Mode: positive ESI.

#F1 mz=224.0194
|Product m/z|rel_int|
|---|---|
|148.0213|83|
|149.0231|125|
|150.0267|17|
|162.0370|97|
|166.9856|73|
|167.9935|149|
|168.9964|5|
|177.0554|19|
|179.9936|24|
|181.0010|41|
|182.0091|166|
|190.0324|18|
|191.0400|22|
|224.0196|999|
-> C10H10NOS2+; most likely C10H9NOS2 as [M+H]+. No structure assigned. Likely class: Benzothiazoles. Estimated probability 0.99. Eluted at 20.6 min.
Chance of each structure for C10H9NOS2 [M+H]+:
1-(1,3-benzothiazol-2-ylsulfanyl)propan-2-one, CC(=O)CSc1nc2ccccc2s1 (0.61)
something else (0.39)
Fragment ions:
148.0213 = C8H6NS+ (loss of C2H4OS)
162.0370 = C9H8NS+ (loss of CH2OS)
166.9856 = C7H5NS2+•
167.9935 = C7H6NS2+ (loss of C3H4O)
179.9936 = C8H6NS2+ (loss of C2H4O)
182.0091 = C8H8NS2+ (loss of C2H2O)
190.0324 = C10H8NOS+ (loss of H2S)
191.0400 = C10H9NOS+•
224.0196 = C10H10NOS2+ precursor

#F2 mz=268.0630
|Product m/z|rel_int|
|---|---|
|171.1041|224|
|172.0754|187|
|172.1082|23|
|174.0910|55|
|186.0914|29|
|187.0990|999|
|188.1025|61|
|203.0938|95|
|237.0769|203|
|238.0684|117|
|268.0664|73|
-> C12H14NO4S+; most likely C12H13NO4S as [M+H]+. No structure assigned. Likely class: Naphthalenes. Estimated probability 0.94. Eluted at 20.6 min.
Fragment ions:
172.0754 = C11H10NO+ (loss of CH4O3S)
187.0990 = C12H13NO+•
268.0664 = C12H14NO4S+ precursor

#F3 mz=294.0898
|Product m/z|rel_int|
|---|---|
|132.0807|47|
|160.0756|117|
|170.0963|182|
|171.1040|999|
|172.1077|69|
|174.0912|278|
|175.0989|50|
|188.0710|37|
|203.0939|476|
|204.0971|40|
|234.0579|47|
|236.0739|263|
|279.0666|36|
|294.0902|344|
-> C13H16N3O3S+; most likely C13H15N3O3S as [M+H]+. No structure assigned. Likely class: Naphthalenes. Estimated probability 0.98. Eluted at 20.6 min.
Chance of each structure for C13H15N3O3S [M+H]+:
CN(C)c1cccc2c(S(=O)(=O)NNC=O)cccc12 (in silico) (0.13)
something else (0.87)
Fragment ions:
132.0807 = C9H10N+ (loss of C4H6N2O3S)
160.0756 = C10H10NO+ (loss of C3H6N2O2S)
170.0963 = C12H12N+ (loss of CH4N2O3S)
203.0939 = C12H13NO2+•
236.0739 = C12H14NO2S+ (loss of CH2N2O)
294.0902 = C13H16N3O3S+ precursor

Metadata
Source given for the study: environmental samples
Method: carbonyl derivatization
Material: fracking fluid
Title: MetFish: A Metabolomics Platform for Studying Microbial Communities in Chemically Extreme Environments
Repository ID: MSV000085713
